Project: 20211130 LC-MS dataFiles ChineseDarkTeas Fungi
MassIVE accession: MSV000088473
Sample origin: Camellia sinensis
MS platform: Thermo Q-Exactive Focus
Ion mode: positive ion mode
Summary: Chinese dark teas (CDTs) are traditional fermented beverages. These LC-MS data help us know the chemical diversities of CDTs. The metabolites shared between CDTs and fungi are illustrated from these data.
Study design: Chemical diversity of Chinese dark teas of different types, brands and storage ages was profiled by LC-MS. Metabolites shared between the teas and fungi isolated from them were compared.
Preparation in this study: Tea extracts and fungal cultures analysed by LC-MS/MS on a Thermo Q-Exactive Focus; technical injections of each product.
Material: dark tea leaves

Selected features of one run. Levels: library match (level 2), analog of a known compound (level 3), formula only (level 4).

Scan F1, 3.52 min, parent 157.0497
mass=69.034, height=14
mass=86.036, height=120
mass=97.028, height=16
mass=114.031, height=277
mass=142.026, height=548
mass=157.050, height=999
The ion is C7H9O4+.
Assigned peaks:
  157.050 = C7H9O4+ precursor
  142.026 = C6H6O4+•

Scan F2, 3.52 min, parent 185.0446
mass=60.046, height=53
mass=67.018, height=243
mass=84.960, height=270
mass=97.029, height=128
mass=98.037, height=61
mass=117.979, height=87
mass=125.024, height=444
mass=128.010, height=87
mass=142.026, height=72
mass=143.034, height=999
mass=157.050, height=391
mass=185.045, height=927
C8H9O5+; most likely C8H8O5 as [M+H]+. No structure assigned.
Ranked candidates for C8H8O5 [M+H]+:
  methyl 4-methoxy-6-oxopyran-2-carboxylate, COC(=O)c1cc(OC)cc(=O)o1: 0.06
  2-hydroxy-3,5-dimethoxycyclohexa-2,5-diene-1,4-dione, COC1=CC(=O)C(O)=C(OC)C1=O: 0.04
  methyl 5-methoxy-4-oxopyran-2-carboxylate, COC(=O)c1cc(=O)c(OC)co1 (in silico): 0.03
  other: 0.87
Assigned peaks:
  185.045 = C8H9O5+ precursor
  157.050 = C7H9O4+ (loss of CO)
  143.034 = C6H7O4+ (loss of C2H2O)
  125.024 = C6H5O3+ (loss of C2H4O2)
  97.029 = C5H5O2+ (loss of C3H4O3)
  67.018 = C4H3O+

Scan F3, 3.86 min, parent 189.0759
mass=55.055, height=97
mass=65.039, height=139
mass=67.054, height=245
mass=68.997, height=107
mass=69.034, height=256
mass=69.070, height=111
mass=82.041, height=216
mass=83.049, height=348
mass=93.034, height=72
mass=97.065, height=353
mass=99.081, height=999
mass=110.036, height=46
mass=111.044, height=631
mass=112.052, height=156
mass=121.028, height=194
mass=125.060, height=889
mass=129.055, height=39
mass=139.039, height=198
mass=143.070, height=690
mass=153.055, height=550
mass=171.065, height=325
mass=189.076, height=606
C8H13O5+; most likely C8H12O5 as [M+H]+. No structure assigned.
Assigned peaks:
  189.076 = C8H13O5+ precursor
  171.065 = C8H11O4+ (loss of H2O)
  153.055 = C8H9O3+ (loss of 2 H2O)
  143.070 = C7H11O3+ (loss of CH2O2)
  139.039 = C7H7O3+ (loss of CH6O2)
  125.060 = C7H9O2+ (loss of CH2O2 + H2O)
  121.028 = C7H5O2+ (loss of CH8O3)
  111.044 = C6H7O2+ (loss of C2H6O3)
  99.081 = C6H11O+ (loss of C2H2O4)
  97.065 = C6H9O+ (loss of C2H4O4)
  93.034 = C6H5O+ (loss of C2H8O4)
  83.049 = C5H7O+
  69.070 = C5H9+
  69.034 = C4H5O+
  68.997 = C3HO2+
  67.054 = C5H7+
  65.039 = C5H5+
  55.055 = C4H7+

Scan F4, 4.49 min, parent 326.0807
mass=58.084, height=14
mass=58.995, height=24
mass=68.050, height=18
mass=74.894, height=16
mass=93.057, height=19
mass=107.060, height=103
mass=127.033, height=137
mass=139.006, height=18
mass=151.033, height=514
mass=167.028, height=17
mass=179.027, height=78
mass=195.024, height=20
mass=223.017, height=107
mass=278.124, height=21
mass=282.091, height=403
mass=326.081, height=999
Tentative composition C13H16N3O5S+.
Assigned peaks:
  326.081 = C13H16N3O5S+ precursor
  282.091 = C12H16N3O3S+ (loss of CO2)
  223.017 = C9H7N2O3S+
  179.027 = C8H7N2OS+
  151.033 = C7H7N2S+
  127.033 = C5H7N2S+
  107.060 = C6H7N2+
  58.995 = C2H3S+

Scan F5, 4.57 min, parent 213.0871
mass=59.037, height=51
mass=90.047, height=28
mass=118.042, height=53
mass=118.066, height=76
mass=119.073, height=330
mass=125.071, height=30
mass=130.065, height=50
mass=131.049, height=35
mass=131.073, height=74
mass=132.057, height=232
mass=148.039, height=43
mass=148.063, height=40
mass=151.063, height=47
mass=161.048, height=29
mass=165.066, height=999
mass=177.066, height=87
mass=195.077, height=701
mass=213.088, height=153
Level 2: C9H12N2O4 | [M+H]+ | NC(CO)C(O)c1ccc([N+](=O)[O-])cc1. Compound class: Benzenoids / Benzene and substituted derivatives.
Assigned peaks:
  213.088 = C9H13N2O4+ precursor
  195.077 = C9H11N2O3+ (loss of H2O)
  177.066 = C9H9N2O2+ (loss of 2 H2O)
  165.066 = C8H9N2O2+ (loss of CH4O2)
  148.039 = C8H6NO2+ (loss of CH7NO2)
  119.073 = C8H9N+•
  118.066 = C8H8N+ (loss of CH5NO4)
